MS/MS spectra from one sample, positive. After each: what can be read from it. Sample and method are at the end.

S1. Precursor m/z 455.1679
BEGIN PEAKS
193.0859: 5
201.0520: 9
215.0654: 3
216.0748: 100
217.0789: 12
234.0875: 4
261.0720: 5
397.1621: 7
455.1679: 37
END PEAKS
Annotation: Likely formula C23H28O8 ([M+Na]+, ion C23H28NaO8+). Elutes at 5.9 min.
Annotated peaks: 193.0859 C11H13O3+ | 216.0748 C11H13NaO3+• | 261.0720 C12H14NaO5+ | 455.1679 C23H28NaO8+ (precursor)

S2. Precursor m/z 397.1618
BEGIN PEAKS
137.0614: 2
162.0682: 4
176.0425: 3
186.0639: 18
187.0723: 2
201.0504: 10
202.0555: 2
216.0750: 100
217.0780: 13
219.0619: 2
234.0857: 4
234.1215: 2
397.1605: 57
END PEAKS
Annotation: Putatively 4-[2-(2,6-dimethoxy-4-prop-2-enylphenoxy)-1-hydroxypropyl]-2-methoxyphenol (C21H26O6, [M+Na]+): C=CCc1cc(OC)c(OC(C)C(O)c2ccc(O)c(OC)c2)c(OC)c1. Elutes at 6.0 min.
Annotated peaks: 201.0504 C10H10NaO3+ | 216.0750 C11H13NaO3+• | 397.1605 C21H26NaO6+ (precursor)

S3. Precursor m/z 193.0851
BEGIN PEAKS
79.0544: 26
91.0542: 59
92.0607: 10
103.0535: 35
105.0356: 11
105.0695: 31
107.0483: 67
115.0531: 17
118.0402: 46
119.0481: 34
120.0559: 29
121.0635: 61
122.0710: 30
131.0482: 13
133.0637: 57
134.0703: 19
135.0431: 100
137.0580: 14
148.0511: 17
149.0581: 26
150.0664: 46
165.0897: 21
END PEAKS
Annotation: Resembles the [M+H-H2O]+ spectrum of 3,4-Dimethoxycinnamic acid (COc1ccc(C=CC(=O)O)cc1OC, m/z 191.0703); the precursor differs by +H2. Ion formula C11H13O3+. The scaffold is a hypothesis. Elutes at 6.1 min.
Annotated peaks: 79.0544 C6H7+ | 91.0542 C7H7+ | 92.0607 C7H8+• | 103.0535 C8H7+ (C3H6O3 lost) | 105.0695 C8H9+ (C3H4O3 lost) | 107.0483 C7H7O+ (C4H6O2 lost) | 115.0531 C9H7+ (C2H6O3 lost) | 118.0402 C8H6O+• | 119.0481 C8H7O+ (C3H6O2 lost) | 120.0559 C8H8O+• | 121.0635 C8H9O+ (C3H4O2 lost) | 122.0710 C8H10O+• | 131.0482 C9H7O+ (C2H6O2 lost) | 133.0637 C9H9O+ (C2H4O2 lost) | 135.0431 C8H7O2+ (C3H6O lost) | 148.0511 C9H8O2+• | 149.0581 C9H9O2+ (C2H4O lost) | 150.0664 C9H10O2+• | 165.0897 C10H13O2+ (CO lost)

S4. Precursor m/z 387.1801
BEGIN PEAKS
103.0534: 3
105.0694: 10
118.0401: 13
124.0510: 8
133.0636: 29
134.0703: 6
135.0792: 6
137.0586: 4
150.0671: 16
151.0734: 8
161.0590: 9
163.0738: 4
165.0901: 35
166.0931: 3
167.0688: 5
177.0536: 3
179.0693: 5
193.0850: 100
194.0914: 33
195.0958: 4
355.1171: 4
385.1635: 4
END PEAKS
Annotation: Level 3: related to the [M+H-H2O]+ ion of 2-(4-Allyl-2,6-dimethoxyphenoxy)-1-(3,4,5-trimethoxyphenyl)-1-propanol, C=CCc1cc(OC)c(OC(C)C(O)c2cc(OC)c(OC)c(OC)c2)c(OC)c1, with -CH2 (-14.0157 Da). That gives C22H27O6+. Treat the relationship as a lead only. Elutes at 6.1 min.
Annotated peaks: 103.0534 C8H7+ | 105.0694 C8H9+ | 118.0401 C8H6O+• | 133.0636 C9H9O+ | 135.0792 C9H11O+ | 137.0586 C8H9O2+ | 150.0671 C9H10O2+• | 161.0590 C10H9O2+ | 163.0738 C10H11O2+ | 165.0901 C10H13O2+ | 177.0536 C10H9O3+ | 179.0693 C10H11O3+ | 193.0850 C11H13O3+ | 194.0914 C11H14O3+•

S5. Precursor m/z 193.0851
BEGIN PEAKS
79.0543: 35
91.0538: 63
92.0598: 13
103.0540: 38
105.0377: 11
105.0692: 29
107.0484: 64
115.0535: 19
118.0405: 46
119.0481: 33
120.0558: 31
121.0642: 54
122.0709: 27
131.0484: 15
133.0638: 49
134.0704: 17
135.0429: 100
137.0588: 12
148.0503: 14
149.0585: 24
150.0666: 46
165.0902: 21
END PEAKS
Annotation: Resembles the [M+H]+ spectrum of Citropten (COc1cc(OC)c2ccc(=O)oc2c1, m/z 207.0652); the precursor differs by +H2 -O. Likely C11H12O3, observed as [M+H]+. The formula is firmer than the structure. May be an in-source fragment of S4. Elutes at 6.1 min.
Annotated peaks: 79.0543 C6H7+ | 91.0538 C7H7+ | 103.0540 C8H7+ (C3H6O3 lost) | 105.0692 C8H9+ (C3H4O3 lost) | 107.0484 C7H7O+ (C4H6O2 lost) | 118.0405 C8H6O+• | 119.0481 C8H7O+ (C3H6O2 lost) | 120.0558 C8H8O+• | 121.0642 C8H9O+ (C3H4O2 lost) | 122.0709 C8H10O+• | 131.0484 C9H7O+ (C2H6O2 lost) | 133.0638 C9H9O+ (C2H4O2 lost) | 135.0429 C8H7O2+ (C3H6O lost) | 148.0503 C9H8O2+• | 149.0585 C9H9O2+ (C2H4O lost) | 150.0666 C9H10O2+•

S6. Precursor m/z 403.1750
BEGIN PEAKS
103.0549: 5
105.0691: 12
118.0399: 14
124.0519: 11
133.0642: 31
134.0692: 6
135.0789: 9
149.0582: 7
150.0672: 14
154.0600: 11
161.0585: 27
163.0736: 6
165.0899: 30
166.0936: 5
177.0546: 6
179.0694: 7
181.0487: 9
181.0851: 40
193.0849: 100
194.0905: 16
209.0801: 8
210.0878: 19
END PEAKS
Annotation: Level 3: related to the [M+H-H2O]+ ion of 2-(4-Allyl-2,6-dimethoxyphenoxy)-1-(3,4,5-trimethoxyphenyl)-1-propanol, C=CCc1cc(OC)c(OC(C)C(O)c2cc(OC)c(OC)c(OC)c2)c(OC)c1, with +O -CH2 (+1.9793 Da). That gives C22H27O7+. The formula is firmer than the structure. Elutes at 6.1 min.
Annotated peaks: 105.0691 C8H9+ | 118.0399 C8H6O+• | 124.0519 C7H8O2+• | 133.0642 C9H9O+ | 135.0789 C9H11O+ | 149.0582 C9H9O2+ | 150.0672 C9H10O2+• | 161.0585 C10H9O2+ | 163.0736 C10H11O2+ | 165.0899 C10H13O2+ | 177.0546 C10H9O3+ | 179.0694 C10H11O3+ | 193.0849 C11H13O3+ | 209.0801 C11H13O4+ | 210.0878 C11H14O4+•

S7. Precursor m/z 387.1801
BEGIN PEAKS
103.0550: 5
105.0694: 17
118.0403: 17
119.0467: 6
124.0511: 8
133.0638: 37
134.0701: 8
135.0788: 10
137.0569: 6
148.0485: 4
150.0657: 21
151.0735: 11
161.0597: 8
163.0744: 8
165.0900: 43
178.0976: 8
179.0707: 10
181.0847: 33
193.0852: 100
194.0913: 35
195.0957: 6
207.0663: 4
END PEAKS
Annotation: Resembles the [M+H-H2O]+ spectrum of 2-(4-Allyl-2,6-dimethoxyphenoxy)-1-(3,4,5-trimethoxyphenyl)-1-propanol (C=CCc1cc(OC)c(OC(C)C(O)c2cc(OC)c(OC)c(OC)c2)c(OC)c1, m/z 401.1959); the precursor differs by -CH2. That gives C22H27O6+. The scaffold is a hypothesis. Elutes at 6.1 min.
Annotated peaks: 105.0694 C8H9+ | 118.0403 C8H6O+• | 133.0638 C9H9O+ | 135.0788 C9H11O+ | 150.0657 C9H10O2+• | 151.0735 C9H11O2+ | 161.0597 C10H9O2+ | 163.0744 C10H11O2+ | 165.0900 C10H13O2+ | 179.0707 C10H11O3+ | 181.0847 C10H13O3+ | 193.0852 C11H13O3+

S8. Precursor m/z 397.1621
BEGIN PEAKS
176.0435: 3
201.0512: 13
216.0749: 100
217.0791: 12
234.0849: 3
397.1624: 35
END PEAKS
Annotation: C21H26O6, seen as [M+Na]+. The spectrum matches 4-[2-(2,6-dimethoxy-4-prop-2-enylphenoxy)-1-hydroxypropyl]-2-methoxyphenol, C=CCc1cc(OC)c(OC(C)C(O)c2ccc(O)c(OC)c2)c(OC)c1 (MSI level 2). Belongs to Lignans, neolignans and related compounds. Elutes at 6.2 min.
Annotated peaks: 201.0512 C10H10NaO3+ | 216.0749 C11H13NaO3+• | 397.1624 C21H26NaO6+ (precursor)

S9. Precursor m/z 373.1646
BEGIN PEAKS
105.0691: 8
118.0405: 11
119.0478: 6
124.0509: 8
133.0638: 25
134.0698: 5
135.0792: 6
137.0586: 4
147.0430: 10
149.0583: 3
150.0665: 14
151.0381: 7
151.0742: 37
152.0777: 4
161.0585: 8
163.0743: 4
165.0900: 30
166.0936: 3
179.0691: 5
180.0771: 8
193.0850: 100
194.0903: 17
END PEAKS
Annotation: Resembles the [M+H-H2O]+ spectrum of 2-(4-Allyl-2,6-dimethoxyphenoxy)-1-(3,4,5-trimethoxyphenyl)-1-propanol (C=CCc1cc(OC)c(OC(C)C(O)c2cc(OC)c(OC)c(OC)c2)c(OC)c1, m/z 401.1959); the precursor differs by -C2H4. That gives C21H25O6+. The formula is firmer than the structure. Elutes at 6.2 min.
Annotated peaks: 105.0691 C8H9+ | 118.0405 C8H6O+• | 119.0478 C8H7O+ | 133.0638 C9H9O+ | 135.0792 C9H11O+ | 137.0586 C8H9O2+ | 149.0583 C9H9O2+ | 150.0665 C9H10O2+• | 151.0742 C9H11O2+ | 161.0585 C10H9O2+ | 163.0743 C10H11O2+ | 165.0900 C10H13O2+ | 179.0691 C10H11O3+ | 193.0850 C11H13O3+

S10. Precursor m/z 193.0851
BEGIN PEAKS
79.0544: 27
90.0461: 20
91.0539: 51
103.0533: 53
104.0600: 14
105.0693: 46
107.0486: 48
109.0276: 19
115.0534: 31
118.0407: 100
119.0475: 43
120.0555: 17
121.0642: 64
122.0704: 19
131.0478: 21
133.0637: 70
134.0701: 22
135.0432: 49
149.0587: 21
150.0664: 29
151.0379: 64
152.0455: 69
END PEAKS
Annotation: The ion is C11H13O3+. Elutes at 6.2 min.
Annotated peaks: 79.0544 C6H7+ | 90.0461 C7H6+• | 91.0539 C7H7+ | 103.0533 C8H7+ (C3H6O3 lost) | 105.0693 C8H9+ (C3H4O3 lost) | 107.0486 C7H7O+ (C4H6O2 lost) | 109.0276 C6H5O2+ (C5H8O lost) | 115.0534 C9H7+ (C2H6O3 lost) | 118.0407 C8H6O+• | 119.0475 C8H7O+ (C3H6O2 lost) | 120.0555 C8H8O+• | 121.0642 C8H9O+ (C3H4O2 lost) | 131.0478 C9H7O+ (C2H6O2 lost) | 133.0637 C9H9O+ (C2H4O2 lost) | 135.0432 C8H7O2+ (C3H6O lost) | 149.0587 C9H9O2+ (C2H4O lost) | 150.0664 C9H10O2+• | 151.0379 C8H7O3+ (C3H6 lost) | 152.0455 C8H8O3+•

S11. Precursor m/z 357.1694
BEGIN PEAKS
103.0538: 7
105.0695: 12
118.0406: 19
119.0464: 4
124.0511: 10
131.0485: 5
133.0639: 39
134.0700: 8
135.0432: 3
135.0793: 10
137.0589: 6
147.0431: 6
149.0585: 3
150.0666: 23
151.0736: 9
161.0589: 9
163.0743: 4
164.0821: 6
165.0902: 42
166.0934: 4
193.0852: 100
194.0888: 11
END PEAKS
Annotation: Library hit: 4-[2-(2,6-dimethoxy-4-prop-2-enylphenoxy)-1-hydroxypropyl]-2-methoxyphenol; C21H26O6; [M+H-H2O]+; C=CCc1cc(OC)c(OC(C)C(O)c2ccc(O)c(OC)c2)c(OC)c1. Elutes at 6.2 min.
Annotated peaks: 103.0538 C8H7+ | 105.0695 C8H9+ | 118.0406 C8H6O+• | 124.0511 C7H8O2+• | 131.0485 C9H7O+ | 133.0639 C9H9O+ | 135.0432 C8H7O2+ | 135.0793 C9H11O+ | 137.0589 C8H9O2+ | 147.0431 C9H7O2+ | 149.0585 C9H9O2+ | 150.0666 C9H10O2+• | 151.0736 C9H11O2+ | 161.0589 C10H9O2+ | 163.0743 C10H11O2+ | 165.0902 C10H13O2+ | 193.0852 C11H13O3+ from *Oc1c(OC)cc(CC=C)cc1OC

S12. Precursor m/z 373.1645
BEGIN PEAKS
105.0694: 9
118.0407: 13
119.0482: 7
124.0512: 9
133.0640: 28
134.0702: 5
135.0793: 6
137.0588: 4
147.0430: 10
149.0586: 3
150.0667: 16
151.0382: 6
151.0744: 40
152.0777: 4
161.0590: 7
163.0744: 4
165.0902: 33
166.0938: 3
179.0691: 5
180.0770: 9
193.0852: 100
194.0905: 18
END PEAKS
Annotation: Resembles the [M+H-H2O]+ spectrum of 2-(4-Allyl-2,6-dimethoxyphenoxy)-1-(3,4,5-trimethoxyphenyl)-1-propanol (C=CCc1cc(OC)c(OC(C)C(O)c2cc(OC)c(OC)c(OC)c2)c(OC)c1, m/z 401.1959); the precursor differs by -C2H4. Ion formula C21H25O6+. The link is tentative. Elutes at 6.2 min.
Annotated peaks: 105.0694 C8H9+ | 118.0407 C8H6O+• | 119.0482 C8H7O+ | 133.0640 C9H9O+ | 135.0793 C9H11O+ | 137.0588 C8H9O2+ | 149.0586 C9H9O2+ | 150.0667 C9H10O2+• | 151.0744 C9H11O2+ | 161.0590 C10H9O2+ | 163.0744 C10H11O2+ | 165.0902 C10H13O2+ | 179.0691 C10H11O3+ | 193.0852 C11H13O3+

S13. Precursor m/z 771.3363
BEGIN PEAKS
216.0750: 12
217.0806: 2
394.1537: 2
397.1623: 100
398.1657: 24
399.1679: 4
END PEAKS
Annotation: The ion is C42H52NaO12+. Elutes at 6.2 min.
Annotated peaks: 216.0750 C11H13NaO3+•

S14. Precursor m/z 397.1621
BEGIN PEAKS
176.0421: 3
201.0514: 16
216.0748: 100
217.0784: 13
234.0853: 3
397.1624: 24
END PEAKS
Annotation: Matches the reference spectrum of 4-[2-(2,6-dimethoxy-4-prop-2-enylphenoxy)-1-hydroxypropyl]-2-methoxyphenol. Formula C21H26O6, ion [M+Na]+, structure C=CCc1cc(OC)c(OC(C)C(O)c2ccc(O)c(OC)c2)c(OC)c1. (Lignans, neolignans and related compounds) Co-elutes with S13, which gives this ion as a fragment: possibly formed in the source. Elutes at 6.2 min.
Annotated peaks: 201.0514 C10H10NaO3+ | 216.0748 C11H13NaO3+• | 397.1624 C21H26NaO6+ (precursor)

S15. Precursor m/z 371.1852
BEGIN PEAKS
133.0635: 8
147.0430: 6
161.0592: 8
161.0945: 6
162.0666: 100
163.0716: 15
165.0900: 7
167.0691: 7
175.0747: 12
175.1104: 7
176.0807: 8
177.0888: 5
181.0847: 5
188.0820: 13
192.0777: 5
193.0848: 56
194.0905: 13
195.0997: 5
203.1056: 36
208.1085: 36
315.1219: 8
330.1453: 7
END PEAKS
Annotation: Likely formula C22H26O5 ([M+H]+, ion C22H27O5+). Elutes at 6.4 min.
Annotated peaks: 133.0635 C9H9O+ | 147.0430 C9H7O2+ | 161.0592 C10H9O2+ | 161.0945 C11H13O+ | 162.0666 C10H10O2+• | 165.0900 C10H13O2+ | 167.0691 C9H11O3+ | 175.0747 C11H11O2+ | 175.1104 C12H15O+ | 177.0888 C11H13O2+ | 181.0847 C10H13O3+ | 188.0820 C12H12O2+• | 193.0848 C11H13O3+ | 195.0997 C11H15O3+ | 203.1056 C13H15O2+ | 208.1085 C12H16O3+• | 315.1219 C18H19O5+ (C4H8 lost)
Ranked candidates: C=CCc1ccc(OC(C)C(O)c2cc(OC)c(OC)c(OC)c2)c(OC)c1 as [M+H-H2O]+ (7%) | C=CCc1cc(OC)c2c(c1)C(C)C(c1cc(OC)c(OC)c(OC)c1)O2 as [M+H]+ (in silico) (6%) | C=CCc1cc2c(cc1OC)OC(c1cc(OC)c(OC)c(OC)c1)C2C as [M+H]+ (in silico) (5%) | something else (82%)

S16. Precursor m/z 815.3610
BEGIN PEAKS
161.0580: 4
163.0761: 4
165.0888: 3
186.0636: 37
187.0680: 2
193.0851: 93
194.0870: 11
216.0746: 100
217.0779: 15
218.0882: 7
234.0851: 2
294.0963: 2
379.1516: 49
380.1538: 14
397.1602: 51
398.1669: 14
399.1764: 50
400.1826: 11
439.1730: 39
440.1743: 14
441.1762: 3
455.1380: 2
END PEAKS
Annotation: No annotation. Elutes at 6.5 min.

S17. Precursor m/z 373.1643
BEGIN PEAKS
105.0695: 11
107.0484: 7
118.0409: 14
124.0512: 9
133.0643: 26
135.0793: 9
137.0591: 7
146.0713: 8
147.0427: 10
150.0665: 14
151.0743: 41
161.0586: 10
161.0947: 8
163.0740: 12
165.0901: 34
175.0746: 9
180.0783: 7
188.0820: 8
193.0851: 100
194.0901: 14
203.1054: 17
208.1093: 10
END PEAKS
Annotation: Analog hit: 2-(4-Allyl-2,6-dimethoxyphenoxy)-1-(3,4,5-trimethoxyphenyl)-1-propanol | C=CCc1cc(OC)c(OC(C)C(O)c2cc(OC)c(OC)c(OC)c2)c(OC)c1 | [M+H-H2O]+ | delta -28.0313 | -C2H4. That gives C21H25O6+. The link is tentative. Elutes at 6.5 min.
Annotated peaks: 105.0695 C8H9+ | 107.0484 C7H7O+ | 118.0409 C8H6O+• | 133.0643 C9H9O+ | 135.0793 C9H11O+ | 137.0591 C8H9O2+ | 150.0665 C9H10O2+• | 151.0743 C9H11O2+ | 161.0586 C10H9O2+ | 163.0740 C10H11O2+ | 165.0901 C10H13O2+ | 193.0851 C11H13O3+ | 208.1093 C12H16O3+•

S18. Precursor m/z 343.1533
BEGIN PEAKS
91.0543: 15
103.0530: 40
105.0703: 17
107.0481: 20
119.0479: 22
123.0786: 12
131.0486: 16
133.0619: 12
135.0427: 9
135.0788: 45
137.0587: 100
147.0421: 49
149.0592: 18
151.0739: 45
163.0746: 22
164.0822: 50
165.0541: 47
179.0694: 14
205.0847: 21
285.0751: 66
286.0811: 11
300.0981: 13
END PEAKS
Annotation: The ion is C20H23O5+. Elutes at 6.5 min.
Annotated peaks: 91.0543 C7H7+ | 103.0530 C8H7+ | 105.0703 C8H9+ | 107.0481 C7H7O+ | 119.0479 C8H7O+ | 123.0786 C8H11O+ | 131.0486 C9H7O+ | 135.0427 C8H7O2+ | 135.0788 C9H11O+ | 137.0587 C8H9O2+ | 147.0421 C9H7O2+ | 149.0592 C9H9O2+ | 151.0739 C9H11O2+ | 163.0746 C10H11O2+ | 164.0822 C10H12O2+• | 165.0541 C9H9O3+ | 179.0694 C10H11O3+ | 205.0847 C12H13O3+ | 285.0751 C16H13O5+ (C4H10 lost) | 300.0981 C17H16O5+•

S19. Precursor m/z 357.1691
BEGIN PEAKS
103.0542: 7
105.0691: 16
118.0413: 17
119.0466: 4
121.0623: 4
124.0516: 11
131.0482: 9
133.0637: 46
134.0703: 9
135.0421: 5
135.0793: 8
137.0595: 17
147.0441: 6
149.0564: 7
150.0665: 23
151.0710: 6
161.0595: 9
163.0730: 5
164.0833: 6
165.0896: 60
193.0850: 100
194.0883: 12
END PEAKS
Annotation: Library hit: 4-[2-(2,6-dimethoxy-4-prop-2-enylphenoxy)-1-hydroxypropyl]-2-methoxyphenol; C21H26O6; [M+H-H2O]+; C=CCc1cc(OC)c(OC(C)C(O)c2ccc(O)c(OC)c2)c(OC)c1. (Lignans, neolignans and related compounds). Elutes at 6.6 min.
Annotated peaks: 103.0542 C8H7+ | 105.0691 C8H9+ | 118.0413 C8H6O+• | 124.0516 C7H8O2+• | 131.0482 C9H7O+ | 133.0637 C9H9O+ | 135.0421 C8H7O2+ | 135.0793 C9H11O+ | 137.0595 C8H9O2+ | 147.0441 C9H7O2+ | 150.0665 C9H10O2+• | 161.0595 C10H9O2+ | 165.0896 C10H13O2+ | 193.0850 C11H13O3+ from *Oc1c(OC)cc(CC=C)cc1OC

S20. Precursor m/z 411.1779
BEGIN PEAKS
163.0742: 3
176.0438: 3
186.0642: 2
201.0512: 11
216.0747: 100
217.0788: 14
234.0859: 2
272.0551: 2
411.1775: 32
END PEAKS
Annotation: Likely formula C22H28O6 ([M+Na]+, ion C22H28NaO6+). Elutes at 6.6 min.
Annotated peaks: 201.0512 C10H10NaO3+ | 216.0747 C11H13NaO3+• | 411.1775 C22H28NaO6+ (precursor)
Ranked candidates for C22H28O6 [M+Na]+: C=CCc1cc(OC)c(OC(C)C(O)c2ccc(OC)c(OC)c2)c(OC)c1 (30%) | C=CCc1cc(OC)c(OC(C)C(OC)c2ccc(O)c(OC)c2)c(OC)c1 (19%) | something else (51%)

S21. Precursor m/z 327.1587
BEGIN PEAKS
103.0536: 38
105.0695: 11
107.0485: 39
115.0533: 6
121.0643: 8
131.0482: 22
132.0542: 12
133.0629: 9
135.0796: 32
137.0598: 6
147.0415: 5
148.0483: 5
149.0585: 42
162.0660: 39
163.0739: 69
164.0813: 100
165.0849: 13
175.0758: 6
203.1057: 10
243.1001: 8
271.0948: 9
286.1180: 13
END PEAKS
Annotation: The ion is C20H23O4+. Elutes at 6.6 min.
Annotated peaks: 103.0536 C8H7+ | 105.0695 C8H9+ | 107.0485 C7H7O+ | 115.0533 C9H7+ | 121.0643 C8H9O+ | 131.0482 C9H7O+ | 135.0796 C9H11O+ | 137.0598 C8H9O2+ | 149.0585 C9H9O2+ | 162.0660 C10H10O2+• | 163.0739 C10H11O2+ | 164.0813 C10H12O2+• | 203.1057 C13H15O2+ | 243.1001 C15H15O3+ (C5H8O lost) | 271.0948 C16H15O4+ (C4H8 lost) | 286.1180 C17H18O4+•

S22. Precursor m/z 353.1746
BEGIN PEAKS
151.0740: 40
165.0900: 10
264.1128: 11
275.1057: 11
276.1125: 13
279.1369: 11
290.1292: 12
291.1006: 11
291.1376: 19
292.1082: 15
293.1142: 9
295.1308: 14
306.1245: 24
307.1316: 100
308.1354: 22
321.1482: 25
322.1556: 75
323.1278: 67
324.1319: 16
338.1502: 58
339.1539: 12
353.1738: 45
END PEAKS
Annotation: The ion is C22H25O4+. Elutes at 6.6 min.
Annotated peaks: 151.0740 C9H11O2+ | 165.0900 C10H13O2+ | 264.1128 C18H16O2+• | 275.1057 C19H15O2+ (C3H10O2 lost) | 276.1125 C19H16O2+• | 279.1369 C19H19O2+ (C3H6O2 lost) | 290.1292 C20H18O2+• | 291.1006 C19H15O3+ (C3H10O lost) | 291.1376 C20H19O2+ (C2H6O2 lost) | 292.1082 C19H16O3+• | 293.1142 C19H17O3+ (C3H8O lost) | 295.1308 C19H19O3+ (C3H6O lost) | 306.1245 C20H18O3+• | 307.1316 C20H19O3+ (C2H6O lost) | 321.1482 C21H21O3+ (CH4O lost) | 322.1556 C21H22O3+• | 323.1278 C20H19O4+ (C2H6 lost) | 338.1502 C21H22O4+• | 353.1738 C22H25O4+ (precursor)
Ranked candidates: COc1ccc(C2=C(C)C(C)C(O)c3cc(OC)c(OC)cc32)cc1OC as [M+H-H2O]+ (in silico) (5%) | COc1ccc(-c2c(C)c(C)cc3cc(OC)c(OC)cc23)cc1OC as [M+H]+ (3%) | COc1ccc(C2=C(C)C(C)(O)Cc3cc(OC)c(OC)cc32)cc1OC as [M+H-H2O]+ (in silico) (3%) | COc1ccc(-c2c(C)cc3cc(OC)c(OC)cc3c2C)cc1OC as [M+H]+ (3%) | something else (86%)

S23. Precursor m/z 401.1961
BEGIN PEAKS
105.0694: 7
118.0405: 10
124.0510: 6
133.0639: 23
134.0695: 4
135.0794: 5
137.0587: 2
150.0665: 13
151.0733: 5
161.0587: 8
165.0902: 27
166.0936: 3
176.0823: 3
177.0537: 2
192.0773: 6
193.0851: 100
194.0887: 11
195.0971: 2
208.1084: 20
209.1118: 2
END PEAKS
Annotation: [M+H-H2O]+ of 2-(4-Allyl-2,6-dimethoxyphenoxy)-1-(3,4,5-trimethoxyphenyl)-1-propanol (C23H30O7); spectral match. C=CCc1cc(OC)c(OC(C)C(O)c2cc(OC)c(OC)c(OC)c2)c(OC)c1. Elutes at 6.6 min.
Annotated peaks: 105.0694 C8H9+ | 133.0639 C9H9O+ | 135.0794 C9H11O+ | 137.0587 C8H9O2+ | 150.0665 C9H10O2+• | 161.0587 C10H9O2+ | 165.0902 C10H13O2+ | 177.0537 C10H9O3+ | 193.0851 C11H13O3+ from *Oc1c(OC)cc(CC=C)cc1OC | 208.1084 C12H16O3+•

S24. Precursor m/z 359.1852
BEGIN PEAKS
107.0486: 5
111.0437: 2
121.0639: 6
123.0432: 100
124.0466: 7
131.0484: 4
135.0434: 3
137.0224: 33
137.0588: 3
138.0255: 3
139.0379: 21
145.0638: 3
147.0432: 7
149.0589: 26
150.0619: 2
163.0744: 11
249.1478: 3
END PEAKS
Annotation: Malabaricone C, O=C(CCCCCCCCc1ccc(O)c(O)c1)c1c(O)cccc1O or a close isomer (C21H26O5, [M+H]+). Elutes at 6.7 min.
Annotated peaks: 107.0486 C7H7O+ | 121.0639 C8H9O+ | 123.0432 C7H7O2+ | 137.0224 C7H5O3+ | 139.0379 C7H7O3+ | 147.0432 C9H7O2+ | 149.0589 C9H9O2+ | 163.0744 C10H11O2+
Ranked candidates for C21H26O5 [M+H]+: Malabaricone C, O=C(CCCCCCCCc1ccc(O)c(O)c1)c1c(O)cccc1O (28%) | something else (72%)

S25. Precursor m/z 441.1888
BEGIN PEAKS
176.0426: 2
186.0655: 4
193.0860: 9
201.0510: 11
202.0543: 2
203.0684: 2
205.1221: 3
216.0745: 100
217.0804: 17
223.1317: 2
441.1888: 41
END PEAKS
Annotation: [M+Na]+, C23H30O7, C=CCc1cc(OC)c(OC(C)C(O)c2cc(OC)c(OC)c(OC)c2)c(OC)c1, 2-(4-Allyl-2,6-dimethoxyphenoxy)-1-(3,4,5-trimethoxyphenyl)-1-propanol [level 2]. Elutes at 6.7 min.
Annotated peaks: 201.0510 C10H10NaO3+ | 203.0684 C12H11O3+ | 216.0745 C11H13NaO3+• | 441.1888 C23H30NaO7+ (precursor)

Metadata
Source given for the study: food metagenome
Instrument: maXis
Study design: A reference collection of about 3500 food and beverage samples from the Global FoodOmics Project, analysed by untargeted LC-MS/MS to support a food-specific spectral search tool. The runs are not arranged as a controlled experiment with comparison groups.
Sample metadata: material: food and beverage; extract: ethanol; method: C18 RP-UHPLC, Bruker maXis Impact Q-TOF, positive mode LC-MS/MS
Study: Global Foodomics dataset 3500
